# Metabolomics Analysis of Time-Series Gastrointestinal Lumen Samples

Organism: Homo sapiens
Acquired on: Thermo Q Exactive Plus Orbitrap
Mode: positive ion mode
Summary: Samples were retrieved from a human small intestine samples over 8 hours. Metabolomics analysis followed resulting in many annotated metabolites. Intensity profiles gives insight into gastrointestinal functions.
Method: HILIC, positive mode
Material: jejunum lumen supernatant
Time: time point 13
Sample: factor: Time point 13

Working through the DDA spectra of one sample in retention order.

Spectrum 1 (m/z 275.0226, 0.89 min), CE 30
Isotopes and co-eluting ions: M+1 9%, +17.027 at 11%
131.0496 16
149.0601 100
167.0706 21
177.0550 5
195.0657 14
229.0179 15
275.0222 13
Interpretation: Best ion formula, uncertain: C10H11O7S+. Confidence 0.73.
Peak formulas, by exact mass: 275.0222 = C10H11O7S+ (precursor); 229.0179 = C9H9O5S+ (CH2O2 lost); 195.0657 = C10H11O4+ (SO3 lost); 177.0550 = C10H9O3+ (H2O4S lost); 167.0706 = C9H11O3+; 149.0601 = C9H9O2+; 131.0496 = C9H7O+

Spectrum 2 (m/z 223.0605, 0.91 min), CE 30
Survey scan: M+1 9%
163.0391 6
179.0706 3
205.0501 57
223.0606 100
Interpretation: Best ion formula, uncertain: C11H11O5+. Confidence 0.90.
Peak formulas, by exact mass: 223.0606 = C11H11O5+ (precursor); 205.0501 = C11H9O4+ (H2O lost); 179.0706 = C10H11O3+ (CO2 lost); 163.0391 = C9H7O3+ (C2H4O2 lost)
Structure candidates for C11H10O5 [M+H]+, most likely first: 6,7-dimethoxy-1-benzofuran-5-carboxylic acid, COc1c(C(=O)O)cc2ccoc2c1OC: 0.11; 4,6-dihydroxy-7-hydroxymethyl-3-methylcoumarin, Cc1c(O)c2cc(O)c(CO)cc2oc1=O: 0.03; not listed: 0.86

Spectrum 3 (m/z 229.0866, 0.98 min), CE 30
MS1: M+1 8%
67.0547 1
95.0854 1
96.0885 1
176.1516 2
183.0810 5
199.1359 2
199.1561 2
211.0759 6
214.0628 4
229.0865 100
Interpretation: C14H13O3+; most likely C14H12O3 as [M+H]+. No structure assigned. Confidence 0.90.
Peak formulas, by exact mass: 229.0865 = C14H13O3+ (precursor); 214.0628 = C13H10O3+•; 211.0759 = C14H11O2+ (H2O lost); 183.0810 = C13H11O+ (CH2O2 lost); 67.0547 = C5H7+

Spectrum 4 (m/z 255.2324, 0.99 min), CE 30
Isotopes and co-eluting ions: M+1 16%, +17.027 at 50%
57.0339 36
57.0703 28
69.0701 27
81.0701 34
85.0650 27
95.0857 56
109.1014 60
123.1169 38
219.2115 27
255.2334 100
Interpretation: Composition C16H31O2+; not identified further. Confidence 1.00.
Peak formulas, by exact mass: 255.2334 = C16H31O2+ (precursor); 219.2115 = C16H27+ (2 H2O lost); 123.1169 = C9H15+; 109.1014 = C8H13+; 95.0857 = C7H11+; 85.0650 = C5H9O+; 81.0701 = C6H9+; 69.0701 = C5H9+; 57.0703 = C4H9+; 57.0339 = C3H5O+

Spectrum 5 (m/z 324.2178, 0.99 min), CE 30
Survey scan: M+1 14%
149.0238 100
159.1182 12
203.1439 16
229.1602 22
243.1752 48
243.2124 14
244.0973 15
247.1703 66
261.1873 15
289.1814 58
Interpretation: C18H30NO4+; most likely C18H26O4 as [M+NH4]+. No structure assigned. Confidence 0.98.
Peak formulas, by exact mass: 289.1814 = C18H25O3+ (H2O + NH3 lost); 247.1703 = C16H23O2+ (C2H7NO2 lost); 243.1752 = C17H23O+ (CH7NO3 lost); 229.1602 = C16H21O+ (C2H9NO3 lost); 203.1439 = C14H19O+; 159.1182 = C12H15+; 149.0238 = C8H5O3+

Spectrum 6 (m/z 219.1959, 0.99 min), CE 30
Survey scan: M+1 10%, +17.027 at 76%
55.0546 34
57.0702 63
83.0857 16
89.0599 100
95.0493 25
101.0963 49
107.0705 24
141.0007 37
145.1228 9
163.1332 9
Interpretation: Composition C12H27O3+; not identified further. Likely class: Organooxygen compounds. Confidence 0.99.
Peak formulas, by exact mass: 163.1332 = C8H19O3+ (C4H8 lost); 145.1228 = C8H17O2+ (C4H10O lost); 107.0705 = C4H11O3+; 101.0963 = C6H13O+; 83.0857 = C6H11+; 57.0702 = C4H9+; 55.0546 = C4H7+

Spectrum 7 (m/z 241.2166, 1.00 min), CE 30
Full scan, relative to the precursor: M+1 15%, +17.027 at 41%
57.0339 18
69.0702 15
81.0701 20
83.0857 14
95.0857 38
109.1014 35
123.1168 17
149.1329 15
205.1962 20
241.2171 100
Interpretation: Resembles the [M+H]+ spectrum of FA 18:1 (m/z 283.2632); the precursor differs by -C3H6. (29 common, 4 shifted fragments) Formula C15H28O2, [M+H]+. Likely change: C3H6 fewer (shorter chain). Treat the relationship as a lead only.
Peak formulas, by exact mass: 241.2171 = C15H29O2+ (precursor); 205.1962 = C15H25+ (2 H2O lost); 123.1168 = C9H15+; 109.1014 = C8H13+; 95.0857 = C7H11+; 83.0857 = C6H11+; 81.0701 = C6H9+; 69.0702 = C5H9+; 57.0339 = C3H5O+

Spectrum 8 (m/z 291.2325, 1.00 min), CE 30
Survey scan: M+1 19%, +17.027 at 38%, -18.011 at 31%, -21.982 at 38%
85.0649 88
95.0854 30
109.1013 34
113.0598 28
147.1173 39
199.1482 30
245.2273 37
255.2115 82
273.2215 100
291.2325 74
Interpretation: Composition C19H31O2+; not identified further. Confidence 1.00.
Peak formulas, by exact mass: 291.2325 = C19H31O2+ (precursor); 273.2215 = C19H29O+ (H2O lost); 255.2115 = C19H27+ (2 H2O lost); 245.2273 = C18H29+ (CH2O2 lost); 147.1173 = C11H15+; 113.0598 = C6H9O2+; 109.1013 = C8H13+; 95.0854 = C7H11+; 85.0649 = C5H9O+
